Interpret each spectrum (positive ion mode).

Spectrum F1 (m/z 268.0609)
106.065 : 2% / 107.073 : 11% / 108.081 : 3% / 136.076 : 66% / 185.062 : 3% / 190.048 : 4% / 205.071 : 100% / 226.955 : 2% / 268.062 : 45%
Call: Level 3: C10H12F3NO2S | [M+H]+ | Cc1c(OCC(F)(F)F)ccnc1CS(C)=O or isomer. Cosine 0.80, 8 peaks. Eluted at 25 s.
Peak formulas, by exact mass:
268.062: precursor
205.071: C9H10F3NO+•
190.048: C8H7F3NO+
185.062: C9H13O2S+
136.076: C8H10NO+

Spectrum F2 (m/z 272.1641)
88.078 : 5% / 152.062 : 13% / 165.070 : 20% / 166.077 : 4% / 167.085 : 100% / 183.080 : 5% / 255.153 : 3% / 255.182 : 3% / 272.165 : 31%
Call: Best ion formula, uncertain: C17H22NO2+. Class: Benzene and substituted derivatives. Eluted at 30 s.
Peak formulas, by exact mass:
272.165: precursor
183.080: C13H11O+
167.085: C13H11+
152.062: C12H8+•

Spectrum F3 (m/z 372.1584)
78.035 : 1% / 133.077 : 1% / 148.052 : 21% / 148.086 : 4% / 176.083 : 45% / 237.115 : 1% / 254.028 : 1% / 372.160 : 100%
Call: Level 2: Trazodone | C19H22ClN5O | [M+H]+ | n12ccccc1nn(CCCN1CCN(c3cccc(Cl)c3)CC1)c2=O. (Organoheterocyclic compounds / Diazinanes). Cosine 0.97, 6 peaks. Eluted at 31 s.
Peak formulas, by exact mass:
372.160: precursor
148.086: C8H10N3+

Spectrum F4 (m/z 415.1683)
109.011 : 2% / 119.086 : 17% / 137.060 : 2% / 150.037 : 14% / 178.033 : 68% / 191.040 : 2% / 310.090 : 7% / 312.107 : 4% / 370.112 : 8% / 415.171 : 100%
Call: Level 2: Diltiazem | C22H26N2O4S | [M+H]+ | COc1ccc(C2Sc3ccccc3N(CCN(C)C)C(=O)C2OC(C)=O)cc1. Class: Benzothiazepines. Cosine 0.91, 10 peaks. Eluted at 31 s.
Peak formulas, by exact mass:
415.171: precursor
370.112: C20H20NO4S+
312.107: C18H18NO2S+
310.090: C18H16NO2S+
178.033: C9H8NOS+
150.037: C8H8NS+
137.060: C8H9O2+
119.086: C9H11+
109.011: C6H5S+

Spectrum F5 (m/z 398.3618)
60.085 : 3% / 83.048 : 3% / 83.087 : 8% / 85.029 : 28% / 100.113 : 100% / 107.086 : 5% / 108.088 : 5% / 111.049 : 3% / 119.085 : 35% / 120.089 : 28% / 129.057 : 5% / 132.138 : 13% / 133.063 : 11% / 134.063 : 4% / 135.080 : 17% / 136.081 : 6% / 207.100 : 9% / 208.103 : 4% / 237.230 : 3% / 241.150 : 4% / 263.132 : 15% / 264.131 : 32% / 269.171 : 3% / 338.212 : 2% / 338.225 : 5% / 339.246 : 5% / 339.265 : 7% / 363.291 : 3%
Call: Ion formula C24H48NO3+; adduct and structure open. Eluted at 61 s.
Peak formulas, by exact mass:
135.080: C9H11O+
132.138: C7H18NO+
119.085: C9H11+
107.086: C8H11+
100.113: C6H14N+
85.029: C4H5O2+
83.087: C6H11+

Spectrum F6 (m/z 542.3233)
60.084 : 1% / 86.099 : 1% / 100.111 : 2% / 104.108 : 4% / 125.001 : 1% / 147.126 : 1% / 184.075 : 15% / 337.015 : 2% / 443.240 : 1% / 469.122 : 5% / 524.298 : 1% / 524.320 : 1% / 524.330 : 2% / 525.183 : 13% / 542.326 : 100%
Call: [M+H]+ of LPC 20:5, C28H48NO7P (rule-based lipid annotation). Eluted at 62 s.
Peak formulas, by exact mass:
542.326: precursor
184.075: C5H15NO4P+
104.108: C5H14NO+

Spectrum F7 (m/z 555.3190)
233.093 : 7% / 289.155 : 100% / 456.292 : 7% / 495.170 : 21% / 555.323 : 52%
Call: Ion formula C24H54NaO8P2+; adduct and structure open. Eluted at 67 s.

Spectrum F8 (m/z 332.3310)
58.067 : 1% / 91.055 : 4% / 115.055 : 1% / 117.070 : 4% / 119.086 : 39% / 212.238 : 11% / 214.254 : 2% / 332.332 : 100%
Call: Ion formula C23H42N+; adduct and structure open. Eluted at 71 s.
Peak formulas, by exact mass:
332.332: precursor
214.254: C14H32N+
212.238: C14H30N+
119.086: C9H11+
117.070: C9H9+
91.055: C7H7+

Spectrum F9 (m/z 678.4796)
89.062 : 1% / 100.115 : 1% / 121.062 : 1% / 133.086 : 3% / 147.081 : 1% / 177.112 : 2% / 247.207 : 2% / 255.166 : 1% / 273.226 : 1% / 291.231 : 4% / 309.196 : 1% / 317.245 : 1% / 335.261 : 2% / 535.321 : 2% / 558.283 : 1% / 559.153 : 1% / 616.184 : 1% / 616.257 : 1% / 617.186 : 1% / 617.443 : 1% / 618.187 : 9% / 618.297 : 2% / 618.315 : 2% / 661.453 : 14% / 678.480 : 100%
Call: Ion C35H68NO11+, likely [M+NH4]+ of C35H64O11; structure open. Eluted at 78 s.
Chance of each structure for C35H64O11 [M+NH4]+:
CCCCCCCCCc1ccc(OCCOCCOCCOCCOCCOCCOCCOCCOCCOCCO)cc1 42%
CCCCCCCCCc1ccccc1OCCOCCOCCOCCOCCOCCOCCOCCOCCOCCO 10%
CCCCCCC(C)(C)c1ccc(OCCOCCOCCOCCOCCOCCOCCOCCOCCOCCO)cc1 6%
CCC(C)CCC(CC)c1ccc(OCCOCCOCCOCCOCCOCCOCCOCCOCCOCCO)cc1 5%
CC(C)CCCCCCc1ccc(OCCOCCOCCOCCOCCOCCOCCOCCOCCOCCO)cc1 4%
other 33%
Peak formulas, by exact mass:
678.480: precursor
661.453: C35H65O11+
335.261: C24H33N+•
291.231: C19H31O2+
247.207: C17H27O+
177.112: C8H17O4+
147.081: C10H11O+
133.086: C6H13O3+

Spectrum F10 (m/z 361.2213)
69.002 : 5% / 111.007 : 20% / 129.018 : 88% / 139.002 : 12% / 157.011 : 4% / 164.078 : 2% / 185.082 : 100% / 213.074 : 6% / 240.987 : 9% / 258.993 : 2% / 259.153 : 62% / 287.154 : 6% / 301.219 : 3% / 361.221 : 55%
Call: C18H32O7, seen as [M+H]+. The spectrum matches Tributyl citrate, CCCCOC(=O)CC(O)(CC(=O)OCCCC)C(=O)OCCCC (MSI level 2). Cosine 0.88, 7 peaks. Eluted at 84 s.
Peak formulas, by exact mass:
361.221: precursor
259.153: C13H23O5+
185.082: C9H13O4+
129.018: C5H5O4+

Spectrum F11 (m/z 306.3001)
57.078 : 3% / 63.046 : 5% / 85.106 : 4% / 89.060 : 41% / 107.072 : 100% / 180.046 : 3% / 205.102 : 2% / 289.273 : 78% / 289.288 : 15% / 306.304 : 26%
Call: Ion C17H40NO3+, likely [M+NH4]+ of C17H36O3; structure open. Class: Organooxygen compounds. Eluted at 137 s.
Chance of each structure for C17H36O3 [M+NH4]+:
2-(2-tridecoxyethoxy)ethanol, CCCCCCCCCCCCCOCCOCCO 44%
2-[2-(11-methyldodecoxy)ethoxy]ethanol, CC(C)CCCCCCCCCCOCCOCCO 3%
other 53%
Peak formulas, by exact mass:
306.304: precursor
289.273: C17H37O3+
107.072: C4H11O3+

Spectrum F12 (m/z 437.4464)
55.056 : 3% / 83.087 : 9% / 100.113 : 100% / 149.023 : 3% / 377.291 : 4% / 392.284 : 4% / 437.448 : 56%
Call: Ion C28H57N2O+, likely [M+H]+ of C28H56N2O; structure open. Eluted at 269 s.
Peak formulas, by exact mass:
437.448: precursor
100.113: C6H14N+
83.087: C6H11+

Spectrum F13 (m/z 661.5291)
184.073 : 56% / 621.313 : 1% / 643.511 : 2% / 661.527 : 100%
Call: [M+H]+ of SM 31:1;O2, C36H73N2O6P (rule-based lipid annotation). Eluted at 282 s.
Peak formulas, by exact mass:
661.527: precursor
184.073: C5H15NO4P+

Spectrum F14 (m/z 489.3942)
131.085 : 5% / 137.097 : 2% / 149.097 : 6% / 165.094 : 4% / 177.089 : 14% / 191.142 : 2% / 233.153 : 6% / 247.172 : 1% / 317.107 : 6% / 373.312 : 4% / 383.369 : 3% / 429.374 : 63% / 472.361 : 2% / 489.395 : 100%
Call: Ion formula C31H53O4+; adduct and structure open. Eluted at 341 s.
Peak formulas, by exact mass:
489.395: precursor
429.374: C29H49O2+
383.369: C28H47+
373.312: C25H41O2+
233.153: C15H21O2+
149.097: C10H13O+
131.085: C10H11+

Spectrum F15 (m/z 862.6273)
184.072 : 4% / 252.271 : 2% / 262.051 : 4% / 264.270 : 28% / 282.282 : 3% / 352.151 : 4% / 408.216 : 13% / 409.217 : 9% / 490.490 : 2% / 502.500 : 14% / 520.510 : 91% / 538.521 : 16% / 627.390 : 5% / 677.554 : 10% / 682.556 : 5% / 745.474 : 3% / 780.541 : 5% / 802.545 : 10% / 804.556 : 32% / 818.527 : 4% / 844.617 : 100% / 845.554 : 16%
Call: Ion C46H88NO13+, likely [M+H]+ of C46H87NO13; structure open. Eluted at 354 s.
Peak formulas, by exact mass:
844.617: C46H86NO12+
804.556: C43H80O13+•
802.545: C43H78O13+•
677.554: C38H77O9+
538.521: C34H68NO3+
520.510: C34H66NO2+
502.500: C34H64NO+
409.217: C29H29O2+
408.216: C25H30NO4+
264.270: C18H34N+

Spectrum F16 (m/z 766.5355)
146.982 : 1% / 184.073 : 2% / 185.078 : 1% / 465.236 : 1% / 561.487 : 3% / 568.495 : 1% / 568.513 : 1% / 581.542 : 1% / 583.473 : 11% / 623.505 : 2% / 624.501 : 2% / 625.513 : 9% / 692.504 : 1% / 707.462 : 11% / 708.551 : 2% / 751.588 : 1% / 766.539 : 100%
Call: Ion formula C41H78NNaO8P+; adduct and structure open. Class: Glycerophospholipids. Eluted at 358 s.
Peak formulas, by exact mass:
766.539: precursor
707.462: C38H69NaO8P+
568.513: C38H66NO2+
465.236: C23H39NaO6P+
146.982: C2H5NaO4P+

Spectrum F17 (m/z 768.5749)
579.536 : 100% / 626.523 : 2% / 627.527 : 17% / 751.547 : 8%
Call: [M+NH4]+ of PG 34:0, C40H79O10P (rule-based lipid annotation). Eluted at 383 s.
Peak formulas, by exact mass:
751.547: C40H80O10P+
579.536: C37H71O4+

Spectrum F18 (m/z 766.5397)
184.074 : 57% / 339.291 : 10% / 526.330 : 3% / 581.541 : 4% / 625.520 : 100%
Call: Ion formula C43H77NO8P+; adduct and structure open. Class: Glycerophospholipids. Eluted at 386 s.
Peak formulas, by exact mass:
625.520: C41H69O4+
339.291: C21H39O3+
184.074: C5H15NO4P+

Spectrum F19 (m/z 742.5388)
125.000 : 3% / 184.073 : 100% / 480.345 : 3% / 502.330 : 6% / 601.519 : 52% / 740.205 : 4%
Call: Ion formula C41H77NO8P+; adduct and structure open. Class: Glycerophospholipids. Eluted at 392 s.
Peak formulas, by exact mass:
601.519: C39H69O4+
502.330: C26H49NO6P+
184.073: C5H15NO4P+

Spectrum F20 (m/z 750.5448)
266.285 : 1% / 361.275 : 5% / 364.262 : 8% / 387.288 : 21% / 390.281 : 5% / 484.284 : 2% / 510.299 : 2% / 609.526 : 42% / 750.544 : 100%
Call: Ion C43H77NO7P+, likely [M+H]+ of C43H76NO7P; structure open. Class: Glycerophospholipids. Eluted at 398 s.
Peak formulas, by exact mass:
750.544: precursor
609.526: C41H69O3+
510.299: C27H45NO6P+
484.284: C25H43NO6P+
390.281: C27H36NO+
387.288: C25H39O3+
361.275: C23H37O3+

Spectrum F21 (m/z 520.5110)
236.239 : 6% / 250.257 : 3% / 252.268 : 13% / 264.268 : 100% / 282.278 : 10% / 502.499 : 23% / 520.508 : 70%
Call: Ion formula C34H66NO2+; adduct and structure open. Eluted at 408 s.
Peak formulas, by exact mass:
520.508: precursor
502.499: C34H64NO+
282.278: C18H36NO+
264.268: C18H34N+
252.268: C17H34N+

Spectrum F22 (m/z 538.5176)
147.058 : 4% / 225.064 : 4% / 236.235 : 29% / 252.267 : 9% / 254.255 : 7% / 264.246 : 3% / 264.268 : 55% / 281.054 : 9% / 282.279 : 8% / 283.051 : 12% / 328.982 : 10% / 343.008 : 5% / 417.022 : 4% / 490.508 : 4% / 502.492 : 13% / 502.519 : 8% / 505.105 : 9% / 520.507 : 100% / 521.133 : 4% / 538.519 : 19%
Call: ceramide; Cer 34:1;O2; C34H67NO3; [M+H]+. Eluted at 410 s.
Peak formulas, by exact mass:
538.519: precursor
520.507: C34H66NO2+
282.279: C18H36NO+
264.268: C18H34N+
252.267: C17H34N+

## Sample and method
Species: Homo sapiens
Study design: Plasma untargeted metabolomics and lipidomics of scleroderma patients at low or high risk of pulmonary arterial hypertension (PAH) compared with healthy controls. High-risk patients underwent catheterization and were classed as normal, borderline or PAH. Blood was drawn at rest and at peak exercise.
Treatment: rest
Clinical group: scleroderma with PAH
Material: plasma
Method: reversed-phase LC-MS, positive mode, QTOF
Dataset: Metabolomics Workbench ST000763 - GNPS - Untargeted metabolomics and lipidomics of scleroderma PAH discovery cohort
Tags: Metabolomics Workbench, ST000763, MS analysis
